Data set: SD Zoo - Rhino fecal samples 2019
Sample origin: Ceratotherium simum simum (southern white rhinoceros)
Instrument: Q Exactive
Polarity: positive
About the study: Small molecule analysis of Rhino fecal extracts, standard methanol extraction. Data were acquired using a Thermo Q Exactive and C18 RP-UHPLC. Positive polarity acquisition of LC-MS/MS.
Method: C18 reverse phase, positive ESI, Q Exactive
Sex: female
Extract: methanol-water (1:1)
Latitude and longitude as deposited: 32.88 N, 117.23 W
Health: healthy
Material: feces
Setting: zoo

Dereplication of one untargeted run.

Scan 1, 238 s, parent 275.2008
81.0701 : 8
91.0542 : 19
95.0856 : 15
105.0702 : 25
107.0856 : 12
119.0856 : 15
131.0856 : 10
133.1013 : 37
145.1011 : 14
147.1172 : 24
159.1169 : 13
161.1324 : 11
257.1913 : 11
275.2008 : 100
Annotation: The ion is C18H27O2+. (p = 1.00).
Peak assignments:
  81.0701 C6H9+
  91.0542 C7H7+
  95.0856 C7H11+
  105.0702 C8H9+
  107.0856 C8H11+
  119.0856 C9H11+
  131.0856 C10H11+
  133.1013 C10H13+
  145.1011 C11H13+
  147.1172 C11H15+
  159.1169 C12H15+
  161.1324 C12H17+
  257.1913 C18H25O+ loss of H2O
  275.2008 C18H27O2+ precursor

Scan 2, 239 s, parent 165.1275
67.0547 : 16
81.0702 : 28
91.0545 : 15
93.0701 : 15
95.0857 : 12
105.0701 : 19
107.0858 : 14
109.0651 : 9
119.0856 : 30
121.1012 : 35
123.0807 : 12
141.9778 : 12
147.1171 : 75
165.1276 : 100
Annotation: The ion is C11H17O+. Likely class: Organooxygen compounds. (p = 1.00).
Peak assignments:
  67.0547 C5H7+ loss of C6H10O
  81.0702 C6H9+ loss of C5H8O
  91.0545 C7H7+ loss of C4H10O
  93.0701 C7H9+ loss of C4H8O
  95.0857 C7H11+ loss of C4H6O
  105.0701 C8H9+ loss of C3H8O
  107.0858 C8H11+ loss of C3H6O
  109.0651 C7H9O+ loss of C4H8
  119.0856 C9H11+ loss of C2H6O
  121.1012 C9H13+ loss of C2H4O
  123.0807 C8H11O+ loss of C3H6
  147.1171 C11H15+ loss of H2O
  165.1276 C11H17O+ precursor

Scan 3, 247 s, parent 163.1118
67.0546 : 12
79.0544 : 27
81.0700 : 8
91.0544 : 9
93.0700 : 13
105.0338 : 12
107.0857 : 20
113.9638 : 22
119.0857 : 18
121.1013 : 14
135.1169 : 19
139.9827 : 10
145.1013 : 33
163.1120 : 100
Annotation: The ion is C11H15O+. (p = 1.00).
Peak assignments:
  67.0546 C5H7+ loss of C6H8O
  79.0544 C6H7+ loss of C5H8O
  81.0700 C6H9+ loss of C5H6O
  91.0544 C7H7+ loss of C4H8O
  93.0700 C7H9+ loss of C4H6O
  105.0338 C7H5O+ loss of C4H10
  107.0857 C8H11+ loss of C3H4O
  119.0857 C9H11+ loss of C2H4O
  121.1013 C9H13+ loss of C2H2O
  135.1169 C10H15+ loss of CO
  145.1013 C11H13+ loss of H2O
  163.1120 C11H15O+ precursor

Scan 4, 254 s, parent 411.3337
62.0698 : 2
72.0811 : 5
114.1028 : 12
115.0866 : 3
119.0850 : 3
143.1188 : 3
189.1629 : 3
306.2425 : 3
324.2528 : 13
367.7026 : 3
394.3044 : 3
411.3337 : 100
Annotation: The ion is C22H43N4O3+. (p = 0.98).
Peak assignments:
  72.0811 C4H10N+
  114.1028 C5H12N3+
  115.0866 C5H11N2O+
  119.0850 C9H11+
  143.1188 C7H15N2O+
  306.2425 C19H32NO2+
  324.2528 C17H32N4O2+•
  411.3337 C22H43N4O3+ precursor

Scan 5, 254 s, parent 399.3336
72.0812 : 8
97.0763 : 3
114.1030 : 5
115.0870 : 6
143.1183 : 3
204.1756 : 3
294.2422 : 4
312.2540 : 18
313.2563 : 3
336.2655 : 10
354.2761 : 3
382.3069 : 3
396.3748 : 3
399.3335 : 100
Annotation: Ion C21H43N4O3+, likely [M+H]+ of C21H42N4O3; structure open. (p = 0.87).
Peak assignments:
  72.0812 C4H10N+
  97.0763 C5H9N2+
  114.1030 C5H12N3+
  115.0870 C5H11N2O+
  143.1183 C7H15N2O+
  204.1756 C14H22N+
  294.2422 C16H30N4O+•
  312.2540 C18H34NO3+ loss of C3H9N3
  336.2655 C19H34N3O2+ loss of C2H9NO
  354.2761 C19H36N3O3+ loss of C2H7N
  382.3069 C21H40N3O3+ loss of NH3
  399.3335 C21H43N4O3+ precursor

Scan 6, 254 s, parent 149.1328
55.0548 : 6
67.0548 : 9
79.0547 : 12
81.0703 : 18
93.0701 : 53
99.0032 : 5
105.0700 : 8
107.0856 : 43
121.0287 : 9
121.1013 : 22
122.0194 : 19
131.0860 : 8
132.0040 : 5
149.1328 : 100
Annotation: The ion is C11H17+. May be an in-source fragment. (p = 1.00).
Peak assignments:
  55.0548 C4H7+ loss of C7H10
  67.0548 C5H7+ loss of C6H10
  79.0547 C6H7+ loss of C5H10
  81.0703 C6H9+ loss of C5H8
  93.0701 C7H9+ loss of C4H8
  105.0700 C8H9+ loss of C3H8
  107.0856 C8H11+ loss of C3H6
  121.1013 C9H13+ loss of C2H4
  149.1328 C11H17+ precursor

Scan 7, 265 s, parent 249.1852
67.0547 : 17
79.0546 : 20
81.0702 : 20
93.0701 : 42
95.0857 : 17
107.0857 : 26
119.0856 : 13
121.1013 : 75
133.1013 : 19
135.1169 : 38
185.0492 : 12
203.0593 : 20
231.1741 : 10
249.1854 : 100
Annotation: The ion is C16H25O2+. (p = 1.00).
Peak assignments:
  67.0547 C5H7+
  79.0546 C6H7+
  81.0702 C6H9+
  93.0701 C7H9+
  95.0857 C7H11+
  107.0857 C8H11+
  119.0856 C9H11+
  121.1013 C9H13+
  133.1013 C10H13+
  135.1169 C10H15+
  231.1741 C16H23O+ loss of H2O
  249.1854 C16H25O2+ precursor

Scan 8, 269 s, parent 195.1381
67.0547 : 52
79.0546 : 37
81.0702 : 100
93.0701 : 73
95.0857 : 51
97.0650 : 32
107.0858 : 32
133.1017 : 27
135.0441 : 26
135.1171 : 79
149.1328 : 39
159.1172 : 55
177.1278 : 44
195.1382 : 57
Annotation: The ion is C12H19O2+. (p = 1.00).
Peak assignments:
  67.0547 C5H7+
  79.0546 C6H7+
  81.0702 C6H9+
  93.0701 C7H9+
  95.0857 C7H11+
  97.0650 C6H9O+ loss of C6H10O
  107.0858 C8H11+ loss of C4H8O2
  133.1017 C10H13+ loss of C2H6O2
  135.1171 C10H15+ loss of C2H4O2
  149.1328 C11H17+ loss of CH2O2
  159.1172 C12H15+ loss of 2 H2O
  177.1278 C12H17O+ loss of H2O
  195.1382 C12H19O2+ precursor

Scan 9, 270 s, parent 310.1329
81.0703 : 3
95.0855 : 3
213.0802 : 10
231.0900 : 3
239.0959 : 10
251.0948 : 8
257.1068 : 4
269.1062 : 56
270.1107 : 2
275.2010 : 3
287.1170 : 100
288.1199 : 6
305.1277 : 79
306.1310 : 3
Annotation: Not annotated.

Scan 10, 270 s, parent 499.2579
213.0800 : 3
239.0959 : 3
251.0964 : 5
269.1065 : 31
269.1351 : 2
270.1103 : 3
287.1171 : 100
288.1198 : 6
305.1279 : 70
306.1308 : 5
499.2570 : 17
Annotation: No annotation.

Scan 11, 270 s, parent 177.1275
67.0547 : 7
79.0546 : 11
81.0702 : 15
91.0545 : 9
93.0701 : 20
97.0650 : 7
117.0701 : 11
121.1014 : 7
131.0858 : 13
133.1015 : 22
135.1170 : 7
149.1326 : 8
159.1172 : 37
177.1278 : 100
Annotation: The ion is C12H17O+. (p = 1.00).
Peak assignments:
  67.0547 C5H7+
  79.0546 C6H7+ loss of C6H10O
  81.0702 C6H9+ loss of C6H8O
  91.0545 C7H7+ loss of C5H10O
  93.0701 C7H9+ loss of C5H8O
  97.0650 C6H9O+ loss of C6H8
  117.0701 C9H9+ loss of C3H8O
  121.1014 C9H13+ loss of C3H4O
  131.0858 C10H11+ loss of C2H6O
  133.1015 C10H13+ loss of C2H4O
  135.1170 C10H15+ loss of C2H2O
  149.1326 C11H17+ loss of CO
  159.1172 C12H15+ loss of H2O
  177.1278 C12H17O+ precursor

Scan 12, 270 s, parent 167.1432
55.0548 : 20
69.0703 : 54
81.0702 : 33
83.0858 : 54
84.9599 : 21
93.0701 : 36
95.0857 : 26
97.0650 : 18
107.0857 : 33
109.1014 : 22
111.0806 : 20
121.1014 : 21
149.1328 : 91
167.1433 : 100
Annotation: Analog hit: 12-Hydroxy lauric acid | O=C(O)CCCCCCCCCCCO | [M+H-2H2O]+ | delta -14.0157 | -CH2. Ion formula C11H19O+.
Peak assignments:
  55.0548 C4H7+
  69.0703 C5H9+ loss of C6H10O
  81.0702 C6H9+ loss of C5H10O
  83.0858 C6H11+ loss of C5H8O
  93.0701 C7H9+ loss of C4H10O
  95.0857 C7H11+ loss of C4H8O
  97.0650 C6H9O+ loss of C5H10
  107.0857 C8H11+ loss of C3H8O
  109.1014 C8H13+ loss of C3H6O
  111.0806 C7H11O+ loss of C4H8
  121.1014 C9H13+ loss of C2H6O
  149.1328 C11H17+ loss of H2O
  167.1433 C11H19O+ precursor

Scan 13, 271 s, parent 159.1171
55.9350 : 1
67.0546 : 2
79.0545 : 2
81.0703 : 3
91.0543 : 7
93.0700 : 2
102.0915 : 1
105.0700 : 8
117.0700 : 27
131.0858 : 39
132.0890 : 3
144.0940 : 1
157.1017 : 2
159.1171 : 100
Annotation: The ion is C12H15+. (p = 1.00).
Peak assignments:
  67.0546 C5H7+ loss of C7H8
  79.0545 C6H7+ loss of C6H8
  81.0703 C6H9+ loss of C6H6
  91.0543 C7H7+ loss of C5H8
  93.0700 C7H9+ loss of C5H6
  105.0700 C8H9+ loss of C4H6
  117.0700 C9H9+ loss of C3H6
  131.0858 C10H11+ loss of C2H4
  159.1171 C12H15+ precursor

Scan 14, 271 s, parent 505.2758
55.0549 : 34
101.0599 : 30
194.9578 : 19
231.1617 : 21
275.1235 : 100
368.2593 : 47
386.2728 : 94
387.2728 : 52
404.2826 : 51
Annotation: Unknown.

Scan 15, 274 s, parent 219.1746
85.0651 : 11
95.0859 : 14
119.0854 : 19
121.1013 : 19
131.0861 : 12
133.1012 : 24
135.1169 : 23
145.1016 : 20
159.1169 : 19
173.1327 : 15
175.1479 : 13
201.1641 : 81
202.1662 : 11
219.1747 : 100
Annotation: The ion is C15H23O+. (p = 1.00).
Peak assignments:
  85.0651 C5H9O+
  95.0859 C7H11+
  119.0854 C9H11+
  121.1013 C9H13+ loss of C6H10O
  131.0861 C10H11+ loss of C5H12O
  133.1012 C10H13+ loss of C5H10O
  135.1169 C10H15+ loss of C5H8O
  145.1016 C11H13+ loss of C4H10O
  159.1169 C12H15+ loss of C3H8O
  173.1327 C13H17+ loss of C2H6O
  175.1479 C13H19+ loss of C2H4O
  201.1641 C15H21+ loss of H2O
  219.1747 C15H23O+ precursor

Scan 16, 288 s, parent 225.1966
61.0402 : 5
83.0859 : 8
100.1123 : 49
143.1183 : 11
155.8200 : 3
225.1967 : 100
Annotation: C13H24N2O, seen as [M+H]+; assigned to Dicyclohexylurea, O=C(NC1CCCCC1)NC1CCCCC1. Likely class: Organic carbonic acids and derivatives. (p = 0.97).
Chance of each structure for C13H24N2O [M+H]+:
  Dicyclohexylurea, O=C(NC1CCCCC1)NC1CCCCC1, p=0.97
  none of these, p=0.03
Peak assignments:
  83.0859 C6H11+ (*C1CCCCC1)
  100.1123 C6H14N+ (*NC1CCCCC1)
  143.1183 C7H15N2O+ (*NC(=O)NC1CCCCC1)
  225.1967 C13H25N2O+ precursor

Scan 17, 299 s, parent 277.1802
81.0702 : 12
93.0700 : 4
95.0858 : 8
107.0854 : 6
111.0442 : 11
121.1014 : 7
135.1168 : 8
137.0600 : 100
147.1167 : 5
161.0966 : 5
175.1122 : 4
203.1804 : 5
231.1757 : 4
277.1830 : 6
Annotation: The ion is C17H25O3+. (p = 1.00).
Peak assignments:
  81.0702 C6H9+
  93.0700 C7H9+
  95.0858 C7H11+
  107.0854 C8H11+
  111.0442 C6H7O2+
  121.1014 C9H13+
  135.1168 C10H15+
  137.0600 C8H9O2+
  147.1167 C11H15+
  161.0966 C11H13O+
  175.1122 C12H15O+
  203.1804 C15H23+ loss of C2H2O3
  231.1757 C16H23O+ loss of CH2O2
  277.1830 C17H25O3+ precursor

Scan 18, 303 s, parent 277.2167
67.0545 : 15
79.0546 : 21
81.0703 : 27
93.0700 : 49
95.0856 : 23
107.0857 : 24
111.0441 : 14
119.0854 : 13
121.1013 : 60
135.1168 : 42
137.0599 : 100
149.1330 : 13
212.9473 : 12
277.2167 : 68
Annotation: The ion is C18H29O2+. Likely class: Fatty Acyls. (p = 1.00).
Peak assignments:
  67.0545 C5H7+
  79.0546 C6H7+
  81.0703 C6H9+
  93.0700 C7H9+
  95.0856 C7H11+
  107.0857 C8H11+
  111.0441 C6H7O2+
  119.0854 C9H11+
  121.1013 C9H13+
  135.1168 C10H15+
  137.0599 C8H9O2+
  149.1330 C11H17+
  277.2167 C18H29O2+ precursor

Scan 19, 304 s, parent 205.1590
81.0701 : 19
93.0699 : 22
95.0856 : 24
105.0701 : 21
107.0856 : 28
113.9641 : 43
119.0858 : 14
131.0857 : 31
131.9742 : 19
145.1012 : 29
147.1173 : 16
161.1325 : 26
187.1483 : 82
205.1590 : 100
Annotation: The ion is C14H21O+. (p = 1.00).
Peak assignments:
  81.0701 C6H9+
  93.0699 C7H9+
  95.0856 C7H11+
  105.0701 C8H9+
  107.0856 C8H11+ loss of C6H10O
  119.0858 C9H11+ loss of C5H10O
  131.0857 C10H11+ loss of C4H10O
  145.1012 C11H13+ loss of C3H8O
  147.1173 C11H15+ loss of C3H6O
  161.1325 C12H17+ loss of C2H4O
  187.1483 C14H19+ loss of H2O
  205.1590 C14H21O+ precursor

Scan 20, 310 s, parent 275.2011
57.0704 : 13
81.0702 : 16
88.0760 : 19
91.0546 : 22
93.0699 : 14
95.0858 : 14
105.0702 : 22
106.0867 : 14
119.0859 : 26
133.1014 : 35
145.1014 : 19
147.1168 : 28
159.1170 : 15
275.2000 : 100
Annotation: The ion is C18H27O2+. Likely class: Fatty Acyls. (p = 1.00).
Peak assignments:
  57.0704 C4H9+
  81.0702 C6H9+
  91.0546 C7H7+
  93.0699 C7H9+
  95.0858 C7H11+
  105.0702 C8H9+
  119.0859 C9H11+
  133.1014 C10H13+
  145.1014 C11H13+
  147.1168 C11H15+
  159.1170 C12H15+
  275.2000 C18H27O2+ precursor

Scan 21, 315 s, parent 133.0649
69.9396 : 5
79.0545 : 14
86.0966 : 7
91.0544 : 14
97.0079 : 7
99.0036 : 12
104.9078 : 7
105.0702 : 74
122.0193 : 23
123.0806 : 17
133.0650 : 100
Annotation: The ion is C9H9O+. (p = 1.00).
Peak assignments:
  79.0545 C6H7+ loss of C3H2O
  91.0544 C7H7+ loss of C2H2O
  105.0702 C8H9+ loss of CO
  133.0650 C9H9O+ precursor

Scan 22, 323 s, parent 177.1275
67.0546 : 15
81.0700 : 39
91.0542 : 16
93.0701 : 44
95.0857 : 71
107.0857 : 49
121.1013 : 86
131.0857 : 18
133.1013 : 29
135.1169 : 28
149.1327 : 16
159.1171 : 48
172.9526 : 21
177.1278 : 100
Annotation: The ion is C12H17O+. (p = 1.00).
Peak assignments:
  67.0546 C5H7+
  81.0700 C6H9+ loss of C6H8O
  91.0542 C7H7+ loss of C5H10O
  93.0701 C7H9+ loss of C5H8O
  95.0857 C7H11+ loss of C5H6O
  107.0857 C8H11+ loss of C4H6O
  121.1013 C9H13+ loss of C3H4O
  131.0857 C10H11+ loss of C2H6O
  133.1013 C10H13+ loss of C2H4O
  135.1169 C10H15+ loss of C2H2O
  149.1327 C11H17+ loss of CO
  159.1171 C12H15+ loss of H2O
  177.1278 C12H17O+ precursor

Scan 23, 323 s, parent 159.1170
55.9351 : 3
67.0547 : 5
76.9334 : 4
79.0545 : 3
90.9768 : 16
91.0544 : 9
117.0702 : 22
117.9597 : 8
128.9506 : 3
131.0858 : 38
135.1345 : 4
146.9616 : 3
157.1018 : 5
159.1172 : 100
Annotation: The ion is C12H15+. (p = 1.00).
Peak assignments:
  67.0547 C5H7+ loss of C7H8
  79.0545 C6H7+ loss of C6H8
  91.0544 C7H7+ loss of C5H8
  117.0702 C9H9+ loss of C3H6
  131.0858 C10H11+ loss of C2H4
  159.1172 C12H15+ precursor

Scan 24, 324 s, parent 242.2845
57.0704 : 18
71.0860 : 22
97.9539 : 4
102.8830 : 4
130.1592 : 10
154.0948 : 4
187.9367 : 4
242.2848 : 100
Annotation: The ion is C16H36N+. Likely class: Organonitrogen compounds. (p = 1.00).
Peak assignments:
  57.0704 C4H9+
  71.0860 C5H11+
  130.1592 C8H20N+
  242.2848 C16H36N+ precursor

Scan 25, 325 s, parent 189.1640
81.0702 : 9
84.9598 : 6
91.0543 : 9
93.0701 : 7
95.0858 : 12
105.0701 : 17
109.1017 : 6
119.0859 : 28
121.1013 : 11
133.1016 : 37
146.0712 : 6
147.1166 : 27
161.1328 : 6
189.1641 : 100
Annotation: The ion is C14H21+. (p = 1.00).
Peak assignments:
  81.0702 C6H9+
  91.0543 C7H7+ loss of C7H14
  93.0701 C7H9+ loss of C7H12
  95.0858 C7H11+ loss of C7H10
  105.0701 C8H9+ loss of C6H12
  109.1017 C8H13+ loss of C6H8
  119.0859 C9H11+ loss of C5H10
  121.1013 C9H13+ loss of C5H8
  133.1016 C10H13+ loss of C4H8
  147.1166 C11H15+ loss of C3H6
  161.1328 C12H17+ loss of C2H4
  189.1641 C14H21+ precursor

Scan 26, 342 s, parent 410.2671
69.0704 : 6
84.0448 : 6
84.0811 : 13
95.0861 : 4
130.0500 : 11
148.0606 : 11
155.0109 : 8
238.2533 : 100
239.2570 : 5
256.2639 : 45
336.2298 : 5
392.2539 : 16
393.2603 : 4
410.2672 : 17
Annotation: [M+H]+ of LPE O-14:1, C19H40NO6P. (p = 0.91).
Peak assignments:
  69.0704 C5H9+
  84.0448 C4H6NO+
  84.0811 C5H10N+
  95.0861 C7H11+
  130.0500 C5H8NO3+
  155.0109 C3H8O5P+
  238.2533 C16H32N+
  256.2639 C16H34NO+
  336.2298 C16H35NO4P+ loss of C3H6O2
  410.2672 C19H41NO6P+ precursor

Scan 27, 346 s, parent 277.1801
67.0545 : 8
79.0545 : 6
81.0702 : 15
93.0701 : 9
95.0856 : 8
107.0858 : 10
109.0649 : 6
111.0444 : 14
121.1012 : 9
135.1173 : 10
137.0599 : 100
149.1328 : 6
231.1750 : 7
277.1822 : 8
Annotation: The ion is C17H25O3+. (p = 1.00).
Peak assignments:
  67.0545 C5H7+
  79.0545 C6H7+
  81.0702 C6H9+
  93.0701 C7H9+
  95.0856 C7H11+
  107.0858 C8H11+
  109.0649 C7H9O+
  111.0444 C6H7O2+
  121.1012 C9H13+
  135.1173 C10H15+
  137.0599 C8H9O2+
  149.1328 C11H17+
  231.1750 C16H23O+ loss of CH2O2
  277.1822 C17H25O3+ precursor

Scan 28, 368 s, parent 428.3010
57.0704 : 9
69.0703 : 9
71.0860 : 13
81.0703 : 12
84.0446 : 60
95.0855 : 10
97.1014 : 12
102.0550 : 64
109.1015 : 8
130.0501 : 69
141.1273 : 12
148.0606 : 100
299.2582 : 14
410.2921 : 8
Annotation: Ion C23H42NO6+, likely [M+H]+ of C23H41NO6; structure open. (p = 0.92).
Peak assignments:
  57.0704 C4H9+
  69.0703 C5H9+
  71.0860 C5H11+
  81.0703 C6H9+
  84.0446 C4H6NO+
  95.0855 C7H11+
  97.1014 C7H13+
  102.0550 C4H8NO2+
  109.1015 C8H13+
  130.0501 C5H8NO3+
  141.1273 C9H17O+
  148.0606 C5H10NO4+
  299.2582 C18H35O3+

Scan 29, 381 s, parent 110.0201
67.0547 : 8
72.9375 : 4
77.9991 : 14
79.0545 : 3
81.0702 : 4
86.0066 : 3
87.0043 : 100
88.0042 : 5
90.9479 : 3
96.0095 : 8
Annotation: Unassigned.

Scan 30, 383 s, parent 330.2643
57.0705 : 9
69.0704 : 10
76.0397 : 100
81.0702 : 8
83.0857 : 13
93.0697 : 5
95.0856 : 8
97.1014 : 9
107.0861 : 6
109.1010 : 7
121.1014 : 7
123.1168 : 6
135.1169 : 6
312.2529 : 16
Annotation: [M+H]+ of 3-hydroxyhexadecanoyl glycine (C18H35NO4); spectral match. CCCCCCCCCCCCCC(O)CC(=O)NCC(=O)O The spectrum does not place double bonds or branches.
Peak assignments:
  57.0705 C4H9+
  69.0704 C5H9+
  76.0397 C2H6NO2+
  81.0702 C6H9+
  83.0857 C6H11+
  93.0697 C7H9+
  95.0856 C7H11+
  97.1014 C7H13+
  107.0861 C8H11+
  109.1010 C8H13+
  121.1014 C9H13+
  123.1168 C9H15+
  135.1169 C10H15+
  312.2529 C18H34NO3+ loss of H2O

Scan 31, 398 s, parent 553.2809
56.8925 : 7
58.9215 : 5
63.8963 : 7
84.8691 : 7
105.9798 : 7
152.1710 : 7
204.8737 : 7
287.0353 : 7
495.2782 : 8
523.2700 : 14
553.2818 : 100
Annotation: Unassigned.

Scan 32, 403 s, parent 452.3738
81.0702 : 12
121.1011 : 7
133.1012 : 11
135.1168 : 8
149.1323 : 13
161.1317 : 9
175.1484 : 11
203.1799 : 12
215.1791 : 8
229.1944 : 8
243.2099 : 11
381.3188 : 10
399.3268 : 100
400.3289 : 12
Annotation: Ion C27H50NO4+, likely [M+NH4]+ of C27H46O4; structure open. Likely class: Steroids and steroid derivatives. (p = 0.89).
Chance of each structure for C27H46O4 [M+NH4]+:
  3beta,7beta-Dihydroxy-5beta-cholestan-26-oic acid, CC(CCCC(C)C1CCC2C3C(O)CC4CC(O)CCC4(C)C3CCC12C)C(=O)O, p=0.29
  3beta,12alpha-Dihydroxy-5beta-cholestan-26-oic acid, CC(CCCC(C)C1CCC2C3CCC4CC(O)CCC4(C)C3CC(O)C12C)C(=O)O, p=0.10
  none of these, p=0.61
Peak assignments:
  81.0702 C6H9+
  121.1011 C9H13+
  133.1012 C10H13+
  135.1168 C10H15+
  149.1323 C11H17+
  175.1484 C13H19+
  203.1799 C15H23+
  215.1791 C16H23+
  399.3268 C27H43O2+ loss of 2 H2O + NH3

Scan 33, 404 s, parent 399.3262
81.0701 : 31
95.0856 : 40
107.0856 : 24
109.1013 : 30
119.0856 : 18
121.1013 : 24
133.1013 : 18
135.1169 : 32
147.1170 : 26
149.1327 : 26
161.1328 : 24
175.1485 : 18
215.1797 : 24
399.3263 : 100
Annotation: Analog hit: ChenoDeoxyCholic acid | CC(CCC(=O)O)C1CCC2C3C(O)CC4CC(O)CCC4(C)C3CCC12C | [M+H-2H2O]+ | delta +42.0470 | +C3H6. Ion formula C27H43O2+. Possibly an in-source product of 32.
Peak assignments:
  81.0701 C6H9+
  95.0856 C7H11+
  107.0856 C8H11+
  109.1013 C8H13+
  119.0856 C9H11+
  121.1013 C9H13+
  133.1013 C10H13+
  135.1169 C10H15+
  147.1170 C11H15+
  149.1327 C11H17+
  161.1328 C12H17+
  175.1485 C13H19+
  215.1797 C16H23+
  399.3263 C27H43O2+ precursor
